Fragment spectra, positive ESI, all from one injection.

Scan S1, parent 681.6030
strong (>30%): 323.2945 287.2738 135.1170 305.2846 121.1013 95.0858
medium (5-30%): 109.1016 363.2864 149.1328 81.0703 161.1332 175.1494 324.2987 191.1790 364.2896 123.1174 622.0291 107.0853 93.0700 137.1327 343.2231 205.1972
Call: The ion is C42H81O6+. RT 351 s.
Peak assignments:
  81.0703 C6H9+
  93.0700 C7H9+
  95.0858 C7H11+
  107.0853 C8H11+
  109.1016 C8H13+
  121.1013 C9H13+
  123.1174 C9H15+
  135.1170 C10H15+
  137.1327 C10H17+
  149.1328 C11H17+
  161.1332 C12H17+
  175.1494 C13H19+
  191.1790 C14H23+
  287.2738 C21H35+
  305.2846 C21H37O+
  323.2945 C21H39O2+

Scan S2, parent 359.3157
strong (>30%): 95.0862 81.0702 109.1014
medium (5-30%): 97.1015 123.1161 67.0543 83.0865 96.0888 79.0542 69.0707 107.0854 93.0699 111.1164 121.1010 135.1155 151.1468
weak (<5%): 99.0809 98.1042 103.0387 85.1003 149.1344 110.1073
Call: C21H43O4+; most likely C21H42O4 as [M+H]+. No structure assigned. Likely class: Fatty Acyls. RT 417 s.
Chance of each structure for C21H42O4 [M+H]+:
  CCCCCCCCCCCCCCCC(O)CC(O)COC(C)=O (in silico) 19%
  methyl 3,8-dihydroxyicosanoate, CCCCCCCCCCCCC(O)CCCCC(O)CC(=O)OC 3%
  other 78%
Peak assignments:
  67.0543 C5H7+
  69.0707 C5H9+
  79.0542 C6H7+
  81.0702 C6H9+
  83.0865 C6H11+
  85.1003 C6H13+
  93.0699 C7H9+
  95.0862 C7H11+
  97.1015 C7H13+
  99.0809 C6H11O+
  103.0387 C4H7O3+
  107.0854 C8H11+
  109.1014 C8H13+
  111.1164 C8H15+
  121.1010 C9H13+
  123.1161 C9H15+

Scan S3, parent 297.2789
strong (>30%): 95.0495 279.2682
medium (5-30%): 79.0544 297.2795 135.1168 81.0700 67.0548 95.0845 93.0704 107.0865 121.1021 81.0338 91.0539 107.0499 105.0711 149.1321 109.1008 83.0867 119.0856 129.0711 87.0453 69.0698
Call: C19H37O2+; most likely C19H36O2 as [M+H]+. No structure assigned. RT 382 s.
Peak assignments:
  67.0548 C5H7+
  69.0698 C5H9+
  79.0544 C6H7+
  81.0338 C5H5O+
  81.0700 C6H9+
  83.0867 C6H11+
  87.0453 C4H7O2+
  91.0539 C7H7+
  93.0704 C7H9+
  95.0495 C6H7O+
  105.0711 C8H9+
  107.0865 C8H11+
  109.1008 C8H13+
  119.0856 C9H11+
  121.1021 C9H13+
  135.1168 C10H15+
  149.1321 C11H17+
  279.2682 C19H35O+ (loss of H2O)
  297.2795 C19H37O2+ (precursor)

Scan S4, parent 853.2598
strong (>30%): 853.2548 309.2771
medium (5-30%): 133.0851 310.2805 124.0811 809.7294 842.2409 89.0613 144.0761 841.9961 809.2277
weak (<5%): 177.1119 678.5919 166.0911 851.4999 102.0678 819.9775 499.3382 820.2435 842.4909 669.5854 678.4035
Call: No annotation. RT 369 s.

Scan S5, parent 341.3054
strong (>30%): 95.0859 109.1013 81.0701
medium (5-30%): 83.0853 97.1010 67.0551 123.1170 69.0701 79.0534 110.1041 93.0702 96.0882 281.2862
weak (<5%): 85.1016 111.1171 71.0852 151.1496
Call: The ion is C21H41O3+. RT 416 s.
Chance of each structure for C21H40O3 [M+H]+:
  (2-heptadec-8-enyl-1,3-dioxolan-4-yl)methanol, CCCCCCCCC=CCCCCCCCC1OCC(CO)O1 14%
  other 86%
Peak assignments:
  67.0551 C5H7+
  69.0701 C5H9+
  79.0534 C6H7+
  81.0701 C6H9+
  83.0853 C6H11+
  85.1016 C6H13+
  93.0702 C7H9+
  95.0859 C7H11+
  97.1010 C7H13+
  109.1013 C8H13+
  123.1170 C9H15+
  281.2862 C19H37O+ (loss of C2H4O2)

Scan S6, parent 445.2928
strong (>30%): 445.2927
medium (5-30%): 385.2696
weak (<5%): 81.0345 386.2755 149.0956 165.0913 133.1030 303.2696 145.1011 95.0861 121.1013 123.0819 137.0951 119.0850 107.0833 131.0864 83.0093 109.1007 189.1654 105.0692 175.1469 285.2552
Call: C25H42NaO5+; most likely C25H42O5 as [M+Na]+. No structure assigned. RT 439 s.
Peak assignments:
  81.0345 C5H5O+
  95.0861 C7H11+
  105.0692 C8H9+
  109.1007 C8H13+
  119.0850 C9H11+
  121.1013 C9H13+
  131.0864 C10H11+
  137.0951 C7H14NaO+
  145.1011 C11H13+
  149.0956 C10H13O+
  165.0913 C10H13O2+
  189.1654 C14H21+
  303.2696 C21H35O+
  385.2696 C23H38NaO3+ (loss of C2H4O2)
  445.2927 C25H42NaO5+ (precursor)

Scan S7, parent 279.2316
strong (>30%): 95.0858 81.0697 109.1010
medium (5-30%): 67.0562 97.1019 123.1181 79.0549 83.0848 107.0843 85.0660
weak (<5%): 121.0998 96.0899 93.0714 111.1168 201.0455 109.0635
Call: The ion is C18H31O2+. Likely class: Fatty Acyls. RT 370 s.
Peak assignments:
  79.0549 C6H7+
  81.0697 C6H9+
  83.0848 C6H11+
  85.0660 C5H9O+
  95.0858 C7H11+
  97.1019 C7H13+
  109.1010 C8H13+
  111.1168 C8H15+
  123.1181 C9H15+

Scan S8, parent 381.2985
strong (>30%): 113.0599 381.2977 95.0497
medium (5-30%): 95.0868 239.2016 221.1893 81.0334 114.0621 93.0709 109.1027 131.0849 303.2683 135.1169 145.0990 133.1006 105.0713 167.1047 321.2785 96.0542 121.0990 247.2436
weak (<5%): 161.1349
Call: C21H42NaO4+; most likely C21H42O4 as [M+Na]+. No structure assigned. Likely class: Fatty Acyls. Another ion of the same compound would help confirm this. RT 416 s.
Peak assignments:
  81.0334 C5H5O+
  93.0709 C7H9+
  95.0497 C6H7O+
  95.0868 C7H11+
  113.0599 C6H9O2+
  131.0849 C10H11+
  133.1006 C10H13+
  135.1169 C10H15+
  167.1047 C8H16NaO2+
  221.1893 C13H26NaO+
  239.2016 C15H27O2+
  247.2436 C18H31+
  381.2977 C21H42NaO4+ (precursor)

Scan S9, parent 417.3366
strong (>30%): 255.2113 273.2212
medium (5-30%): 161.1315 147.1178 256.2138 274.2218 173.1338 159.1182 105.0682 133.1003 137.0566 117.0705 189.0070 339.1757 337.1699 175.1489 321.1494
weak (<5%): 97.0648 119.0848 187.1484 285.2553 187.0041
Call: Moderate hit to Tigogenin, CC1CCC2(OC1)OC1CC3C4CCC5CC(O)CCC5(C)C4CCC3(C)C1C2C; C27H44O3 as [M+H]+. The formula is firmer than the structure. (Lipids and lipid-like molecules / Prenol lipids). RT 432 s.
Peak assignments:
  97.0648 C6H9O+
  133.1003 C10H13+
  147.1178 C11H15+
  159.1182 C12H15+
  173.1338 C13H17+
  255.2113 C19H27+
  273.2212 C19H29O+

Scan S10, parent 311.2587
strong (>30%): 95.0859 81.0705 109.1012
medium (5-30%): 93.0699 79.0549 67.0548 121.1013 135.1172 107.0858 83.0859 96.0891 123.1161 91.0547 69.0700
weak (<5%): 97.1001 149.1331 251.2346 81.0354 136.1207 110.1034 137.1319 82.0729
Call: The ion is C19H35O3+. Likely class: Fatty Acyls. RT 323 s.
Peak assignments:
  67.0548 C5H7+
  69.0700 C5H9+
  79.0549 C6H7+
  81.0705 C6H9+
  83.0859 C6H11+
  91.0547 C7H7+
  93.0699 C7H9+
  95.0859 C7H11+
  107.0858 C8H11+
  109.1012 C8H13+
  121.1013 C9H13+
  123.1161 C9H15+
  135.1172 C10H15+
  149.1331 C11H17+

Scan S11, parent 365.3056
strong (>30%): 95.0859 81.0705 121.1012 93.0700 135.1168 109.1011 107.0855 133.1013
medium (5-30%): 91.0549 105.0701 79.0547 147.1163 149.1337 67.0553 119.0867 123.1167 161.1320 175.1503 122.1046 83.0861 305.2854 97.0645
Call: The ion is C23H41O3+. RT 394 s.
Peak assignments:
  67.0553 C5H7+
  79.0547 C6H7+
  81.0705 C6H9+
  83.0861 C6H11+
  91.0549 C7H7+
  93.0700 C7H9+
  95.0859 C7H11+
  97.0645 C6H9O+
  105.0701 C8H9+
  107.0855 C8H11+
  109.1011 C8H13+
  119.0867 C9H11+
  121.1012 C9H13+
  123.1167 C9H15+
  133.1013 C10H13+
  135.1168 C10H15+
  147.1163 C11H15+
  149.1337 C11H17+
  161.1320 C12H17+
  305.2854 C21H37O+ (loss of C2H4O2)

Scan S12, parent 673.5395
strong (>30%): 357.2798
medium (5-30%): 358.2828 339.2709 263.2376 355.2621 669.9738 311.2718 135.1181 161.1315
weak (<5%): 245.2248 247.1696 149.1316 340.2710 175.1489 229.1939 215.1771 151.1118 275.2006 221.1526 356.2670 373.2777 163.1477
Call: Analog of *OC1CCC2(C)C(C1)CC(O)C1C2CC(O)C2(C)C(C(C)CCC(=O)O)CCC12 with * = one 18:2 acyl chain; mass difference +2.0157, +H2. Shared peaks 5, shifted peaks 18. Likely C42H72O6, observed as [M+H]+. Most simply two more hydrogens (a reduced form), position undetermined. The formula is firmer than the structure. RT 495 s.
Peak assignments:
  163.1477 C12H19+
  175.1489 C13H19+
  221.1526 C14H21O2+
  229.1939 C17H25+
  247.1696 C16H23O2+
  263.2376 C18H31O+
  275.2006 C18H27O2+
  339.2709 C24H35O+
  355.2621 C24H35O2+
  357.2798 C24H37O2+

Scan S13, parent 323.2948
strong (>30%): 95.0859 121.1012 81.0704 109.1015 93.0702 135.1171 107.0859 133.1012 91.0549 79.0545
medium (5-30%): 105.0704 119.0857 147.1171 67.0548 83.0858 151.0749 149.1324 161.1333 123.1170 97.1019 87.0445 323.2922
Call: The ion is C21H39O2+. RT 350 s.
Peak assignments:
  67.0548 C5H7+
  79.0545 C6H7+
  81.0704 C6H9+
  83.0858 C6H11+
  87.0445 C4H7O2+
  91.0549 C7H7+
  93.0702 C7H9+
  95.0859 C7H11+
  97.1019 C7H13+
  105.0704 C8H9+
  107.0859 C8H11+
  109.1015 C8H13+
  119.0857 C9H11+
  121.1012 C9H13+
  123.1170 C9H15+
  133.1012 C10H13+
  135.1171 C10H15+
  147.1171 C11H15+
  149.1324 C11H17+
  161.1333 C12H17+
  323.2922 C21H39O2+ (precursor)

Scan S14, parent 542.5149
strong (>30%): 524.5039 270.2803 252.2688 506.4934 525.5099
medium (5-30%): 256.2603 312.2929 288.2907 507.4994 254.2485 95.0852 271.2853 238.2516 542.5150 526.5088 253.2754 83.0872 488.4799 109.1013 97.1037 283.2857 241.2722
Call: C33H68NO4+; most likely C33H67NO4 as [M+H]+. No structure assigned. RT 529 s.
Peak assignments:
  95.0852 C7H11+
  109.1013 C8H13+
  252.2688 C17H34N+
  254.2485 C16H32NO+
  270.2803 C17H36NO+
  288.2907 C17H38NO2+
  506.4934 C33H64NO2+ (loss of 2 H2O)
  524.5039 C33H66NO3+ (loss of H2O)
  542.5150 C33H68NO4+ (precursor)

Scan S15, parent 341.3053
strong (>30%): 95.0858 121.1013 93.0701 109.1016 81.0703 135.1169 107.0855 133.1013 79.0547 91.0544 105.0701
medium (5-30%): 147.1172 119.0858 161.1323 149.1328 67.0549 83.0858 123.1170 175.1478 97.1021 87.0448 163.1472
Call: The ion is C21H41O3+. RT 350 s.
Peak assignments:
  67.0549 C5H7+
  79.0547 C6H7+
  81.0703 C6H9+
  83.0858 C6H11+
  87.0448 C4H7O2+
  91.0544 C7H7+
  93.0701 C7H9+
  95.0858 C7H11+
  97.1021 C7H13+
  105.0701 C8H9+
  107.0855 C8H11+
  109.1016 C8H13+
  119.0858 C9H11+
  121.1013 C9H13+
  123.1170 C9H15+
  133.1013 C10H13+
  135.1169 C10H15+
  147.1172 C11H15+
  149.1328 C11H17+
  161.1323 C12H17+
  175.1478 C13H19+

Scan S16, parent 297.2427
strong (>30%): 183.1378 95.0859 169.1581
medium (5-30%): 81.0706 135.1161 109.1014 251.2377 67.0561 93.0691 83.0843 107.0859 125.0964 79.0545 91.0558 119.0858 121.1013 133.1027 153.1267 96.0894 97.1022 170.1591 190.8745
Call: The ion is C18H33O3+. RT 329 s.
Peak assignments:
  79.0545 C6H7+
  81.0706 C6H9+
  93.0691 C7H9+
  95.0859 C7H11+
  97.1022 C7H13+
  107.0859 C8H11+
  109.1014 C8H13+
  119.0858 C9H11+
  121.1013 C9H13+
  125.0964 C8H13O+
  135.1161 C10H15+
  153.1267 C10H17O+
  169.1581 C11H21O+
  183.1378 C11H19O2+
  251.2377 C17H31O+ (loss of CH2O2)

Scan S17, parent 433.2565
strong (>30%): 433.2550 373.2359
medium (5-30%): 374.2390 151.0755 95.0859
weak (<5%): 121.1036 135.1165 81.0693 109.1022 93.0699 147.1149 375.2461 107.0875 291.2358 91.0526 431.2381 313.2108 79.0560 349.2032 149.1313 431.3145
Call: C23H38NaO6+; most likely C23H38O6 as [M+Na]+. No structure assigned. RT 373 s.
Peak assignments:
  81.0693 C6H9+
  93.0699 C7H9+
  95.0859 C7H11+
  109.1022 C8H13+
  135.1165 C10H15+
  151.0755 C9H11O2+
  373.2359 C21H34NaO4+ (loss of C2H4O2)
  433.2550 C23H38NaO6+ (precursor)

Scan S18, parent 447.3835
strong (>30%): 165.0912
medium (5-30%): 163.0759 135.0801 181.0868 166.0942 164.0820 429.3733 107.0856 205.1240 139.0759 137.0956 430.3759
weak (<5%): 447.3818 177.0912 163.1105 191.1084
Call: The ion is C29H51O3+. Likely class: Prenol lipids. RT 553 s.
Peak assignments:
  107.0856 C8H11+
  135.0801 C9H11O+
  137.0956 C9H13O+
  139.0759 C8H11O2+
  163.0759 C10H11O2+
  165.0912 C10H13O2+
  177.0912 C11H13O2+
  181.0868 C10H13O3+
  205.1240 C13H17O2+
  429.3733 C29H49O2+ (loss of H2O)
  447.3818 C29H51O3+ (precursor)

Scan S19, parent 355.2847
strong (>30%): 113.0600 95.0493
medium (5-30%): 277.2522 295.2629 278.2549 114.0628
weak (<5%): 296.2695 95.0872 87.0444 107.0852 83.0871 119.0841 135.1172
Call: C21H39O4+; most likely C21H38O4 as [M+H]+. No structure assigned. RT 407 s.
Chance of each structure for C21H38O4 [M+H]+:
  Persenone B, CCCCCCCCCCCCCC=CC(=O)CC(O)COC(C)=O 38%
  [(2R,3R,4R)-2-methyl-5-oxo-4-tetradecyloxolan-3-yl] acetate, CCCCCCCCCCCCCCC1C(=O)OC(C)C1OC(C)=O 4%
  7-(2-hydroxytetradecyl)-2,6-dioxabicyclo[3.3.1]nonan-3-one, CCCCCCCCCCCCC(O)CC1CC2CC(CC(=O)O2)O1 3%
  other 55%
Peak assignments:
  95.0493 C6H7O+
  113.0600 C6H9O2+
  277.2522 C19H33O+ (loss of C2H6O3)
  295.2629 C19H35O2+ (loss of C2H4O2)

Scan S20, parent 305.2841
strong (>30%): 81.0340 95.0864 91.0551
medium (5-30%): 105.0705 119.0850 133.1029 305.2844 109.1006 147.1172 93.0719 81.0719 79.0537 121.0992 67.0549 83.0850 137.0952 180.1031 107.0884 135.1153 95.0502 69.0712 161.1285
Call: The ion is C21H37O+. RT 429 s.
Peak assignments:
  67.0549 C5H7+
  79.0537 C6H7+
  81.0340 C5H5O+
  83.0850 C6H11+
  91.0551 C7H7+
  95.0502 C6H7O+
  95.0864 C7H11+
  105.0705 C8H9+
  109.1006 C8H13+
  119.0850 C9H11+
  147.1172 C11H15+
  305.2844 C21H37O+ (precursor)

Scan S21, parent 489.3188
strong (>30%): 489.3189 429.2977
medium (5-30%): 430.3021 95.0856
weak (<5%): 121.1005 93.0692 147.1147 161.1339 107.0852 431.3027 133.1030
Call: C27H46NaO6+; most likely C27H46O6 as [M+Na]+. No structure assigned. RT 462 s.
Chance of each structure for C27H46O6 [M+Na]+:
  CC(=O)OCCC(CCCC1(C)C(C)CCC2(C)C(COC(C)=O)CCCC12)COC(C)=O (in silico) 11%
  CC(=O)OCCC(C)CCC1(C)C(C)C(OC(C)=O)C(OC(C)=O)C2C(C)(C)CCCC21C (in silico) 5%
  other 84%
Peak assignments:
  93.0692 C7H9+
  95.0856 C7H11+
  107.0852 C8H11+
  121.1005 C9H13+
  161.1339 C12H17+
  429.2977 C25H42NaO4+ (loss of C2H4O2)
  489.3189 C27H46NaO6+ (precursor)

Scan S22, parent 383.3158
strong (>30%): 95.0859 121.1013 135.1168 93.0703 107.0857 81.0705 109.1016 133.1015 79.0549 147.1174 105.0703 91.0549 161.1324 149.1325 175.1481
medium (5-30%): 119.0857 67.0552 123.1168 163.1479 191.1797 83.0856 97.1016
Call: C23H43O4+; most likely C23H42O4 as [M+H]+. No structure assigned. RT 393 s.
Peak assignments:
  67.0552 C5H7+
  79.0549 C6H7+
  81.0705 C6H9+
  83.0856 C6H11+
  91.0549 C7H7+
  93.0703 C7H9+
  95.0859 C7H11+
  97.1016 C7H13+
  105.0703 C8H9+
  107.0857 C8H11+
  109.1016 C8H13+
  119.0857 C9H11+
  121.1013 C9H13+
  123.1168 C9H15+
  133.1015 C10H13+
  135.1168 C10H15+
  147.1174 C11H15+
  149.1325 C11H17+
  161.1324 C12H17+
  163.1479 C12H19+
  175.1481 C13H19+
  191.1797 C14H23+

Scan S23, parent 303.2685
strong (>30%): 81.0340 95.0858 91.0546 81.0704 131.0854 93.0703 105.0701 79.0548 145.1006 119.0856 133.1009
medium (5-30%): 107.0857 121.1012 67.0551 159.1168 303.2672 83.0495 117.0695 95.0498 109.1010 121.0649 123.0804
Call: The ion is C21H35O+. RT 399 s.
Peak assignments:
  67.0551 C5H7+
  79.0548 C6H7+
  81.0340 C5H5O+
  81.0704 C6H9+
  83.0495 C5H7O+
  91.0546 C7H7+
  93.0703 C7H9+
  95.0498 C6H7O+
  95.0858 C7H11+
  105.0701 C8H9+
  107.0857 C8H11+
  109.1010 C8H13+
  117.0695 C9H9+
  119.0856 C9H11+
  121.0649 C8H9O+
  121.1012 C9H13+
  123.0804 C8H11O+
  131.0854 C10H11+
  133.1009 C10H13+
  145.1006 C11H13+
  159.1168 C12H15+
  303.2672 C21H35O+ (precursor)

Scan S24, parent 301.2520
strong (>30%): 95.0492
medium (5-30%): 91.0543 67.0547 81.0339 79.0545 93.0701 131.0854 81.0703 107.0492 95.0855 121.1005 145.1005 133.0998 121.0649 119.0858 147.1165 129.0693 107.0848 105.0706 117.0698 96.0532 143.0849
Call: The ion is C21H33O+. RT 383 s.
Chance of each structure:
  2-[(1E,8Z,11Z)-heptadeca-1,8,11-trienyl]furan, CCCCCC=CCC=CCCCCCC=Cc1ccco1 as [M+H]+ 44%
  1,4-Epoxy-16-hydroxyheneicos-1,3,12,14-tetraene, CCCCCC(O)C=CC=CCCCCCCCc1ccco1 as [M+H-H2O]+ 9%
  other 47%
Peak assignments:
  67.0547 C5H7+
  79.0545 C6H7+
  81.0339 C5H5O+
  81.0703 C6H9+
  91.0543 C7H7+
  93.0701 C7H9+
  95.0492 C6H7O+
  95.0855 C7H11+
  105.0706 C8H9+
  107.0492 C7H7O+
  107.0848 C8H11+
  117.0698 C9H9+
  119.0858 C9H11+
  121.0649 C8H9O+
  121.1005 C9H13+
  129.0693 C10H9+
  131.0854 C10H11+
  143.0849 C11H11+
  145.1005 C11H13+
  147.1165 C11H15+

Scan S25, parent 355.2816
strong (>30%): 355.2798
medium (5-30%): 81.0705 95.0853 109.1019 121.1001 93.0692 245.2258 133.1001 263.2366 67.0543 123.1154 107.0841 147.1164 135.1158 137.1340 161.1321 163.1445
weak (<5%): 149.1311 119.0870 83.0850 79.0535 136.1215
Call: C21H38O4, [M+H]+: MG 18:2 or an isomer (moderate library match). RT 366 s.
Peak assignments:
  79.0535 C6H7+
  81.0705 C6H9+
  83.0850 C6H11+
  93.0692 C7H9+
  95.0853 C7H11+
  109.1019 C8H13+
  147.1164 C11H15+
  161.1321 C12H17+
  245.2258 C18H29+
  263.2366 C18H31O+ (loss of C3H8O3)
